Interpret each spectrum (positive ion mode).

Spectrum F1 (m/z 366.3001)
1) 67.0543 / 4 C5H7+
2) 69.0703 / 3 C5H9+
3) 79.0546 / 3 C6H7+
4) 81.0702 / 9 C6H9+
5) 82.0655 / 15
6) 86.0965 / 100 C5H12N+
7) 87.1004 / 4
8) 93.0707 / 3 C7H9+
9) 95.0856 / 11 C7H11+
10) 109.1009 / 5 C8H13+
11) 128.0705 / 75
12) 129.0729 / 4
13) 132.1019 / 94 C6H14NO2+
14) 133.1034 / 8
15) 135.1164 / 4 C10H15+
16) 151.1475 / 4 C11H19+
17) 217.1950 / 9 C16H25+ (C6H15NO3 lost)
18) 235.2056 / 6 C16H27O+ (C6H13NO2 lost)
19) 320.2945 / 14 C21H38NO+ (CH2O2 lost)
20) 321.2987 / 3
21) 366.3007 / 43 C22H40NO3+ (precursor)
ID: Level 3: C22H39NO3 | [M+H]+ | FA 16:2 amide of leucine or isomer. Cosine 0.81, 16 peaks. Retention time: 742 s.

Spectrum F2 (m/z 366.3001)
1) 79.0544 / 3 C6H7+
2) 81.0703 / 9 C6H9+
3) 82.0651 / 11
4) 86.0964 / 100 C5H12N+
5) 87.0993 / 6
6) 91.0546 / 3 C7H7+
7) 93.0704 / 4 C7H9+
8) 95.0854 / 13 C7H11+
9) 105.0703 / 2 C8H9+
10) 109.1008 / 4 C8H13+
11) 118.0852 / 3
12) 119.0855 / 3 C9H11+
13) 128.0704 / 52
14) 129.0737 / 3
15) 132.1016 / 100 C6H14NO2+
16) 133.1039 / 10
17) 135.1180 / 3
18) 217.1946 / 7 C16H25+ (C6H15NO3 lost)
19) 235.2052 / 6 C16H27O+ (C6H13NO2 lost)
20) 320.2948 / 13 C21H38NO+ (CH2O2 lost)
21) 321.2968 / 3
22) 348.2913 / 2
23) 366.2997 / 40 C22H40NO3+ (precursor)
ID: Level 3: C22H39NO3 | [M+H]+ | FA 16:2 amide of leucine or isomer. Double-bond position and branching are not determined. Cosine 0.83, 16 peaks. Retention time: 744 s.

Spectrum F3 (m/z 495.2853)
1) 70.0658 / 6 C4H8N+
2) 105.0691 / 8 C8H9+
3) 107.0492 / 43 C7H7O+
4) 107.0851 / 7 C8H11+
5) 109.1017 / 14 C8H13+
6) 116.0706 / 12 C5H10NO2+
7) 121.1012 / 10 C9H13+
8) 122.0606 / 7 C7H8NO+
9) 123.0437 / 7 C7H7O2+
10) 123.1170 / 12 C9H15+
11) 139.0868 / 10 C7H11N2O+
12) 140.0706 / 10 C7H10NO2+
13) 144.0444 / 7 C9H6NO+
14) 145.0644 / 24 C10H9O+
15) 145.1000 / 6
16) 159.0800 / 15 C11H11O+
17) 165.0651 / 14 C8H9N2O2+
18) 166.0495 / 21 C8H8NO3+
19) 173.0954 / 8 C12H13O+
20) 183.0768 / 22 C8H11N2O3+
21) 184.0607 / 9 C8H10NO4+
22) 227.1432 / 7 C16H19O+
23) 229.1583 / 20 C16H21O+
24) 279.1736 / 10 C20H23O+
25) 459.2646 / 9 C29H35N2O3+ (2 H2O lost)
26) 477.2738 / 97 C29H37N2O4+ (H2O lost)
27) 478.2773 / 26
28) 495.2847 / 100 C29H39N2O5+ (precursor)
ID: Composition C29H39N2O5+; not identified further. Retention time: 745 s.

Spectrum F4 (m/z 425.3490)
1) 70.0653 / 17 C4H8N+
2) 95.0859 / 4 C7H11+
3) 112.0879 / 11
4) 115.0860 / 8 C5H11N2O+
5) 116.0706 / 29 C5H10NO2+
6) 121.1009 / 4 C9H13+
7) 130.0972 / 7 C5H12N3O+
8) 158.0920 / 25 C6H12N3O2+
9) 175.1184 / 22 C6H15N4O2+
10) 366.2991 / 5
11) 425.3480 / 100 C23H45N4O3+ (precursor)
ID: C23H45N4O3+; most likely C23H44N4O3 as [M+H]+. No structure assigned. Likely class: Carboxylic acids and derivatives. Retention time: 746 s.

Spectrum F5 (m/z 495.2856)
1) 70.0655 / 7 C4H8N+
2) 91.0545 / 8 C7H7+
3) 107.0496 / 45 C7H7O+
4) 109.1016 / 21 C8H13+
5) 116.0701 / 10 C5H10NO2+
6) 121.1015 / 7 C9H13+
7) 122.0592 / 8 C7H8NO+
8) 123.1161 / 15 C9H15+
9) 131.0491 / 8 C9H7O+
10) 139.0867 / 8 C7H11N2O+
11) 140.0704 / 14 C7H10NO2+
12) 144.0443 / 8 C9H6NO+
13) 145.0645 / 24 C10H9O+
14) 147.1173 / 7 C11H15+
15) 157.0647 / 8 C11H9O+
16) 157.0983 / 7
17) 159.0803 / 14 C11H11O+
18) 165.0663 / 17 C8H9N2O2+
19) 166.0492 / 20 C8H8NO3+
20) 173.0965 / 9 C12H13O+
21) 183.0764 / 26 C8H11N2O3+
22) 184.0638 / 9
23) 229.1582 / 29 C16H21O+
24) 279.1739 / 10 C20H23O+
25) 459.2625 / 14 C29H35N2O3+ (2 H2O lost)
26) 477.2751 / 96 C29H37N2O4+ (H2O lost)
27) 478.2787 / 28
28) 495.2852 / 100 C29H39N2O5+ (precursor)
ID: C29H39N2O5+; most likely C29H38N2O5 as [M+H]+. No structure assigned. Retention time: 746 s.
Candidates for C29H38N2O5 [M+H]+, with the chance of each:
Ikarugamycin epoxide, CCC1C(C)CC2C3CC4C=CC(O)=C5C(=O)NC(CCCNC(=O)C=CCC4C3C3OC3C12)C5=O: 0.22
Xanthobaccin C, CCC1CC2CC3C4CC=CC(=O)NCCCC5NC(=O)C(=C5O)C(=O)C=CC4CC(=O)C3C2C1C: 0.05
not listed: 0.73

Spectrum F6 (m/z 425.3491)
1) 70.0650 / 14 C4H8N+
2) 81.0701 / 3 C6H9+
3) 83.0857 / 3 C6H11+
4) 95.0858 / 3 C7H11+
5) 112.0867 / 11 C5H10N3+
6) 114.1029 / 4 C5H12N3+
7) 115.0868 / 6 C5H11N2O+
8) 116.0707 / 28 C5H10NO2+
9) 121.1011 / 3 C9H13+
10) 130.0977 / 5 C5H12N3O+
11) 158.0923 / 22 C6H12N3O2+
12) 175.1184 / 17 C6H15N4O2+
13) 366.2979 / 4 C20H38N4O2+•
14) 425.3475 / 100 C23H45N4O3+ (precursor)
ID: C23H45N4O3+; most likely C23H44N4O3 as [M+H]+. No structure assigned. Retention time: 747 s.

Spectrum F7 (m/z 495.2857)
1) 81.0698 / 10 C6H9+
2) 91.0544 / 11 C7H7+
3) 105.0699 / 13 C8H9+
4) 107.0490 / 65 C7H7O+
5) 109.1013 / 31 C8H13+
6) 121.1013 / 15 C9H13+
7) 122.0595 / 11 C7H8NO+
8) 123.1165 / 20 C9H15+
9) 131.0496 / 11 C9H7O+
10) 139.0865 / 16 C7H11N2O+
11) 140.0707 / 18 C7H10NO2+
12) 143.0850 / 11 C11H11+
13) 145.0645 / 33 C10H9O+
14) 147.1168 / 10 C11H15+
15) 157.0996 / 10
16) 159.0806 / 23 C11H11O+
17) 165.0654 / 26 C8H9N2O2+
18) 166.0498 / 39 C8H8NO3+
19) 173.0965 / 11 C12H13O+
20) 183.0770 / 35 C8H11N2O3+
21) 184.0608 / 14 C8H10NO4+
22) 229.1580 / 27 C16H21O+
23) 251.1783 / 12
24) 279.1751 / 11 C20H23O+
25) 459.2664 / 10
26) 477.2741 / 93 C29H37N2O4+ (H2O lost)
27) 478.2778 / 27
28) 495.2852 / 100 C29H39N2O5+ (precursor)
ID: C29H39N2O5+; most likely C29H38N2O5 as [M+H]+. No structure assigned. Retention time: 748 s.
Candidates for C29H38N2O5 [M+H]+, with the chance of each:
Ikarugamycin epoxide, CCC1C(C)CC2C3CC4C=CC(O)=C5C(=O)NC(CCCNC(=O)C=CCC4C3C3OC3C12)C5=O: 0.13
Xanthobaccin C, CCC1CC2CC3C4CC=CC(=O)NCCCC5NC(=O)C(=C5O)C(=O)C=CC4CC(=O)C3C2C1C: 0.13
not listed: 0.74

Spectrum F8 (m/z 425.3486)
1) 70.0654 / 20 C4H8N+
2) 81.0697 / 4 C6H9+
3) 83.0855 / 3 C6H11+
4) 95.0857 / 3 C7H11+
5) 109.1013 / 3 C8H13+
6) 112.0868 / 12 C5H10N3+
7) 114.1024 / 4 C5H12N3+
8) 115.0863 / 7 C5H11N2O+
9) 116.0707 / 25 C5H10NO2+
10) 130.0968 / 5 C5H12N3O+
11) 158.0927 / 23 C6H12N3O2+
12) 175.1199 / 18
13) 366.3016 / 5 C22H40NO3+ (CH5N3 lost)
14) 425.3477 / 100 C23H45N4O3+ (precursor)
ID: C23H45N4O3+; most likely C23H44N4O3 as [M+H]+. No structure assigned. Retention time: 750 s.

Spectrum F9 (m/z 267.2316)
1) 67.0546 / 16 C5H7+
2) 69.0700 / 22 C5H9+ (C12H22O2 lost)
3) 79.0541 / 21 C6H7+ (C11H24O2 lost)
4) 81.0701 / 53 C6H9+ (C11H22O2 lost)
5) 83.0857 / 50 C6H11+ (C11H20O2 lost)
6) 91.0543 / 24 C7H7+ (C10H24O2 lost)
7) 93.0697 / 29 C7H9+ (C10H22O2 lost)
8) 95.0855 / 65 C7H11+ (C10H20O2 lost)
9) 97.1011 / 54 C7H13+ (C10H18O2 lost)
10) 105.0697 / 29 C8H9+ (C9H22O2 lost)
11) 107.0852 / 26 C8H11+ (C9H20O2 lost)
12) 109.1010 / 50 C8H13+ (C9H18O2 lost)
13) 111.1166 / 39 C8H15+ (C9H16O2 lost)
14) 119.0854 / 29 C9H11+ (C8H20O2 lost)
15) 121.1015 / 17 C9H13+ (C8H18O2 lost)
16) 123.1165 / 18 C9H15+ (C8H16O2 lost)
17) 125.0956 / 18 C8H13O+ (C9H18O lost)
18) 133.1015 / 29 C10H13+ (C7H18O2 lost)
19) 135.1162 / 17 C10H15+ (C7H16O2 lost)
20) 137.0953 / 16 C9H13O+ (C8H18O lost)
21) 147.1159 / 28
22) 149.1321 / 20 C11H17+ (C6H14O2 lost)
23) 161.1324 / 19
24) 165.1273 / 22 C11H17O+ (C6H14O lost)
25) 179.1433 / 19 C12H19O+ (C5H12O lost)
26) 231.2102 / 76 C17H27+ (2 H2O lost)
27) 232.2146 / 16
28) 249.2205 / 100 C17H29O+ (H2O lost)
ID: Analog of FA 18:2; mass difference -14.0157, -CH2. That gives C17H30O2 ([M+H]+). Probably one CH2 fewer (demethylated form or lower homolog); the site is not known. The link is tentative. Retention time: 753 s.

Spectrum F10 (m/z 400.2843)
1) 74.0236 / 5 C2H4NO2+
2) 81.0699 / 10 C6H9+
3) 95.0864 / 8 C7H11+
4) 120.0807 / 100 C8H10N+
5) 121.0833 / 12
6) 166.0527 / 16
7) 166.0859 / 81 C9H12NO2+
8) 167.0909 / 7
9) 203.1538 / 6
10) 324.2536 / 11 C19H34NO3+ (C6H4 lost)
11) 338.2690 / 15
12) 400.2844 / 13 C25H38NO3+ (precursor)
ID: C25H38NO3+; most likely C25H37NO3 as [M+H]+. No structure assigned. Likely class: Carboxylic acids and derivatives. Retention time: 754 s.

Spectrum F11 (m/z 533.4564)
1) 67.0545 / 5 C5H7+
2) 69.0699 / 3 C5H9+
3) 79.0544 / 3 C6H7+
4) 81.0700 / 18 C6H9+
5) 83.0857 / 6 C6H11+
6) 93.0700 / 4 C7H9+
7) 95.0856 / 26 C7H11+
8) 97.1012 / 4 C7H13+
9) 105.0697 / 2 C8H9+
10) 107.0856 / 5 C8H11+
11) 109.1011 / 15 C8H13+
12) 119.0854 / 3 C9H11+
13) 121.1012 / 6 C9H13+
14) 123.1166 / 9 C9H15+
15) 131.0854 / 2 C10H11+
16) 133.1015 / 3 C10H13+
17) 135.1166 / 5 C10H15+
18) 137.1326 / 6 C10H17+
19) 147.1169 / 3 C11H15+
20) 149.1324 / 4 C11H17+
21) 151.1478 / 5 C11H19+
22) 173.1323 / 3 C13H17+
23) 209.1534 / 2 C13H21O2+
24) 279.2317 / 4 C18H31O2+
25) 293.2478 / 4 C19H33O2+
26) 307.2630 / 3 C20H35O2+
27) 515.4462 / 2 C34H59O3+ (H2O lost)
28) 533.4560 / 100 C34H61O4+ (precursor)
ID: Best ion formula, uncertain: C34H61O4+. Retention time: 755 s.

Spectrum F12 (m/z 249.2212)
1) 67.0546 / 12 C5H7+ (C12H22O lost)
2) 79.0545 / 15 C6H7+ (C11H22O lost)
3) 81.0700 / 32 C6H9+ (C11H20O lost)
4) 91.0543 / 19 C7H7+ (C10H22O lost)
5) 93.0697 / 23 C7H9+ (C10H20O lost)
6) 95.0854 / 44 C7H11+ (C10H18O lost)
7) 105.0697 / 13 C8H9+ (C9H20O lost)
8) 107.0860 / 14 C8H11+ (C9H18O lost)
9) 109.1007 / 21 C8H13+ (C9H16O lost)
10) 119.0857 / 15 C9H11+ (C8H18O lost)
11) 121.1011 / 10 C9H13+ (C8H16O lost)
12) 123.1170 / 10 C9H15+ (C8H14O lost)
13) 133.1008 / 13 C10H13+ (C7H16O lost)
14) 135.1166 / 11 C10H15+ (C7H14O lost)
15) 147.1162 / 9 C11H15+ (C6H14O lost)
16) 149.1325 / 12 C11H17+ (C6H12O lost)
17) 151.1477 / 9 C11H19+ (C6H10O lost)
18) 161.1319 / 10 C12H17+ (C5H12O lost)
19) 165.1639 / 6 C12H21+ (C5H8O lost)
20) 175.1483 / 7 C13H19+ (C4H10O lost)
21) 205.1940 / 5
22) 231.2102 / 60 C17H27+ (H2O lost)
23) 232.2133 / 12
24) 249.2212 / 100 C17H29O+ (precursor)
ID: Composition C17H29O+; not identified further. Retention time: 755 s.

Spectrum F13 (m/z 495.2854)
1) 84.0808 / 56 C5H10N+
2) 86.0965 / 79 C5H12N+
3) 91.0548 / 8 C7H7+
4) 105.0691 / 9 C8H9+
5) 107.0491 / 47 C7H7O+
6) 109.1009 / 20 C8H13+
7) 121.1005 / 11 C9H13+
8) 122.0604 / 9 C7H8NO+
9) 123.1167 / 13 C9H15+
10) 129.1017 / 18 C6H13N2O+
11) 130.0860 / 36 C6H12NO2+
12) 135.1167 / 8 C10H15+
13) 139.0865 / 9 C7H11N2O+
14) 140.0704 / 14 C7H10NO2+
15) 143.0858 / 8 C11H11+
16) 145.0645 / 25 C10H9O+
17) 147.1127 / 44 C6H15N2O2+
18) 159.0808 / 15 C11H11O+
19) 165.0663 / 19 C8H9N2O2+
20) 166.0496 / 25 C8H8NO3+
21) 183.0767 / 27 C8H11N2O3+
22) 184.0728 / 29 C9H12O4+•
23) 229.1588 / 17 C16H21O+
24) 279.1732 / 8
25) 459.2627 / 9 C29H35N2O3+ (2 H2O lost)
26) 477.2737 / 65 C29H37N2O4+ (H2O lost)
27) 478.2793 / 17
28) 495.2838 / 100 C29H39N2O5+ (precursor)
ID: Best formula C29H38N2O5 as [M+H]+; not identified further. Retention time: 760 s.

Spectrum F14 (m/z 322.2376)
1) 85.0651 / 3
2) 94.0648 / 18 C6H8N+
3) 136.0754 / 4
4) 178.1222 / 4 C11H16NO+ (C8H16O2 lost)
5) 220.1691 / 100 C14H22NO+ (C5H10O2 lost)
6) 221.1721 / 14
7) 238.1803 / 4
8) 276.1926 / 3
9) 304.2260 / 8 C19H30NO2+ (H2O lost)
10) 322.2370 / 45 C19H32NO3+ (precursor)
ID: Composition C19H32NO3+; not identified further. Retention time: 760 s.

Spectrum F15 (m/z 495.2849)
1) 84.0814 / 26 C5H10N+
2) 86.0966 / 48 C5H12N+
3) 91.0538 / 7 C7H7+
4) 104.1072 / 9 C5H14NO+
5) 105.0694 / 6 C8H9+
6) 107.0493 / 30 C7H7O+
7) 109.1007 / 15 C8H13+
8) 121.1011 / 10 C9H13+
9) 123.1164 / 9 C9H15+
10) 129.1018 / 12 C6H13N2O+
11) 130.0855 / 23 C6H12NO2+
12) 131.0488 / 7 C9H7O+
13) 131.0860 / 6
14) 139.0863 / 10 C7H11N2O+
15) 140.0705 / 7 C7H10NO2+
16) 145.0652 / 13 C10H9O+
17) 147.1131 / 24 C6H15N2O2+
18) 159.0797 / 12 C11H11O+
19) 165.0656 / 12 C8H9N2O2+
20) 166.0504 / 25 C8H8NO3+
21) 183.0770 / 23 C8H11N2O3+
22) 184.0733 / 21 C9H12O4+•
23) 187.1116 / 5 C13H15O+
24) 229.1585 / 14 C16H21O+
25) 279.1737 / 6 C20H23O+
26) 477.2737 / 53 C29H37N2O4+ (H2O lost)
27) 478.2761 / 14
28) 495.2847 / 100 C29H39N2O5+ (precursor)
ID: Level 4: C29H39N2O5+. Retention time: 762 s.

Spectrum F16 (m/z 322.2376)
1) 85.0651 / 5 C5H9O+
2) 94.0649 / 16 C6H8N+
3) 136.0747 / 4
4) 178.1217 / 5
5) 220.1694 / 100 C14H22NO+ (C5H10O2 lost)
6) 221.1724 / 15
7) 238.1814 / 4
8) 304.2263 / 7 C19H30NO2+ (H2O lost)
9) 322.2366 / 38 C19H32NO3+ (precursor)
ID: Composition C19H32NO3+; not identified further. Retention time: 762 s.

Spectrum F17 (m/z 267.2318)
1) 67.0544 / 17 C5H7+
2) 69.0698 / 31 C5H9+ (C12H22O2 lost)
3) 79.0542 / 27 C6H7+ (C11H24O2 lost)
4) 81.0700 / 72 C6H9+ (C11H22O2 lost)
5) 83.0857 / 59 C6H11+ (C11H20O2 lost)
6) 91.0544 / 31 C7H7+ (C10H24O2 lost)
7) 93.0701 / 36 C7H9+ (C10H22O2 lost)
8) 95.0855 / 94 C7H11+ (C10H20O2 lost)
9) 97.1013 / 58 C7H13+ (C10H18O2 lost)
10) 105.0699 / 31 C8H9+ (C9H22O2 lost)
11) 107.0858 / 31 C8H11+ (C9H20O2 lost)
12) 109.1012 / 49 C8H13+ (C9H18O2 lost)
13) 111.1167 / 37 C8H15+ (C9H16O2 lost)
14) 119.0856 / 29 C9H11+ (C8H20O2 lost)
15) 121.1012 / 29 C9H13+ (C8H18O2 lost)
16) 123.1172 / 24 C9H15+ (C8H16O2 lost)
17) 125.1323 / 18 C9H17+ (C8H14O2 lost)
18) 133.1013 / 35 C10H13+ (C7H18O2 lost)
19) 135.1165 / 23 C10H15+ (C7H16O2 lost)
20) 147.1167 / 26
21) 149.1328 / 22 C11H17+ (C6H14O2 lost)
22) 161.1324 / 22
23) 165.1268 / 20 C11H17O+ (C6H14O lost)
24) 175.1478 / 18
25) 179.1427 / 19 C12H19O+ (C5H12O lost)
26) 231.2104 / 80 C17H27+ (2 H2O lost)
27) 249.2210 / 100 C17H29O+ (H2O lost)
28) 250.2247 / 20
ID: Composition C17H31O2+; not identified further. Retention time: 763 s.

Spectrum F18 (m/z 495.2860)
1) 84.0808 / 29 C5H10N+
2) 86.0969 / 37 C5H12N+
3) 104.1070 / 7 C5H14NO+
4) 105.0695 / 7 C8H9+
5) 107.0492 / 29 C7H7O+
6) 109.1011 / 11 C8H13+
7) 121.1012 / 9 C9H13+
8) 123.0439 / 6 C7H7O2+
9) 123.1164 / 9 C9H15+
10) 129.1023 / 14 C6H13N2O+
11) 130.0865 / 22 C6H12NO2+
12) 131.0489 / 7 C9H7O+
13) 139.0865 / 11 C7H11N2O+
14) 140.0705 / 9 C7H10NO2+
15) 145.0657 / 15 C10H9O+
16) 147.1132 / 24 C6H15N2O2+
17) 159.0800 / 14 C11H11O+
18) 165.0663 / 13 C8H9N2O2+
19) 166.0497 / 17 C8H8NO3+
20) 183.0758 / 19 C8H11N2O3+
21) 184.0729 / 17 C9H12O4+•
22) 229.1576 / 16
23) 243.0974 / 6 C10H15N2O5+
24) 322.3091 / 9
25) 459.2652 / 8 C29H35N2O3+ (2 H2O lost)
26) 477.2744 / 60 C29H37N2O4+ (H2O lost)
27) 478.2776 / 19
28) 495.2847 / 100 C29H39N2O5+ (precursor)
ID: C29H39N2O5+; most likely C29H38N2O5 as [M+H]+. No structure assigned. Retention time: 763 s.

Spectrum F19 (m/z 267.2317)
1) 69.0704 / 36 C5H9+ (C12H22O2 lost)
2) 79.0544 / 25 C6H7+ (C11H24O2 lost)
3) 81.0700 / 82 C6H9+ (C11H22O2 lost)
4) 83.0857 / 67 C6H11+ (C11H20O2 lost)
5) 91.0545 / 39 C7H7+ (C10H24O2 lost)
6) 93.0699 / 44 C7H9+ (C10H22O2 lost)
7) 95.0857 / 95 C7H11+ (C10H20O2 lost)
8) 97.1014 / 67 C7H13+ (C10H18O2 lost)
9) 105.0702 / 35 C8H9+ (C9H22O2 lost)
10) 107.0857 / 39 C8H11+ (C9H20O2 lost)
11) 109.1011 / 55 C8H13+ (C9H18O2 lost)
12) 111.1173 / 42 C8H15+ (C9H16O2 lost)
13) 119.0856 / 34 C9H11+ (C8H20O2 lost)
14) 121.1013 / 25 C9H13+ (C8H18O2 lost)
15) 123.1168 / 26 C9H15+ (C8H16O2 lost)
16) 125.1323 / 19 C9H17+ (C8H14O2 lost)
17) 133.1015 / 41 C10H13+ (C7H18O2 lost)
18) 135.1172 / 27 C10H15+ (C7H16O2 lost)
19) 147.1171 / 29
20) 149.1323 / 23 C11H17+ (C6H14O2 lost)
21) 151.1116 / 23 C10H15O+ (C7H16O lost)
22) 161.1329 / 22
23) 165.1271 / 20 C11H17O+ (C6H14O lost)
24) 175.1485 / 23
25) 179.1429 / 22 C12H19O+ (C5H12O lost)
26) 231.2106 / 98 C17H27+ (2 H2O lost)
27) 249.2217 / 100 C17H29O+ (H2O lost)
28) 250.2246 / 21
ID: Composition C17H31O2+; not identified further. Retention time: 764 s.

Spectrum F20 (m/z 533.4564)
1) 67.0545 / 7 C5H7+
2) 69.0704 / 4 C5H9+
3) 79.0547 / 3 C6H7+
4) 81.0702 / 24 C6H9+
5) 83.0858 / 8 C6H11+
6) 93.0702 / 6 C7H9+
7) 95.0858 / 32 C7H11+
8) 97.1017 / 6 C7H13+
9) 105.0703 / 3 C8H9+
10) 107.0857 / 5 C8H11+
11) 109.1013 / 18 C8H13+
12) 119.0855 / 4 C9H11+
13) 121.1012 / 8 C9H13+
14) 123.1173 / 10 C9H15+
15) 131.0856 / 3 C10H11+
16) 133.1015 / 4 C10H13+
17) 135.1170 / 7 C10H15+
18) 137.1330 / 8 C10H17+
19) 145.1011 / 3 C11H13+
20) 147.1172 / 3 C11H15+
21) 149.1326 / 5 C11H17+
22) 151.1485 / 5 C11H19+
23) 161.1326 / 3 C12H17+
24) 173.1328 / 5 C13H17+
25) 279.2321 / 4 C18H31O2+
26) 293.2480 / 5 C19H33O2+
27) 307.2643 / 3 C20H35O2+
28) 533.4565 / 100 C34H61O4+ (precursor)
ID: Best ion formula, uncertain: C34H61O4+. Retention time: 767 s.

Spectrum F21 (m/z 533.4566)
1) 67.0546 / 6 C5H7+
2) 69.0702 / 4 C5H9+
3) 79.0541 / 5 C6H7+
4) 81.0701 / 26 C6H9+
5) 83.0855 / 9 C6H11+
6) 93.0704 / 6 C7H9+
7) 95.0857 / 31 C7H11+
8) 97.1016 / 7 C7H13+
9) 105.0697 / 4 C8H9+
10) 107.0859 / 7 C8H11+
11) 109.1015 / 18 C8H13+
12) 119.0857 / 4 C9H11+
13) 121.1011 / 9 C9H13+
14) 123.1170 / 9 C9H15+
15) 133.1015 / 5 C10H13+
16) 135.1171 / 6 C10H15+
17) 137.1330 / 7 C10H17+
18) 145.1013 / 3 C11H13+
19) 147.1171 / 4 C11H15+
20) 149.1319 / 6 C11H17+
21) 151.1478 / 4 C11H19+
22) 159.1165 / 3 C12H15+
23) 161.1326 / 3 C12H17+
24) 173.1328 / 3 C13H17+
25) 279.2315 / 3 C18H31O2+
26) 293.2475 / 4 C19H33O2+
27) 307.2634 / 3 C20H35O2+
28) 533.4557 / 100 C34H61O4+ (precursor)
ID: Best ion formula, uncertain: C34H61O4+. Retention time: 769 s.

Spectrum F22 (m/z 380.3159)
1) 82.0655 / 24 C5H8N+
2) 86.0968 / 22 C5H12N+
3) 95.0852 / 5 C7H11+
4) 127.0383 / 11 C6H7O3+
5) 128.0704 / 100 C6H10NO2+
6) 132.1020 / 6 C6H14NO2+
7) 170.1542 / 8 C10H20NO+
8) 183.1009 / 6 C10H15O3+ (C13H27N lost)
9) 198.1483 / 10 C11H20NO2+ (C12H22O lost)
10) 251.2020 / 6
11) 380.3158 / 27 C23H42NO3+ (precursor)
ID: C23H42NO3+; most likely C23H41NO3 as [M+H]+. No structure assigned. Retention time: 771 s.

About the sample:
Organism: Pseudoalteromonas
Acquired on: impact II
Material: bacterial culture from coral isolate
Extract: fresh (wet) material
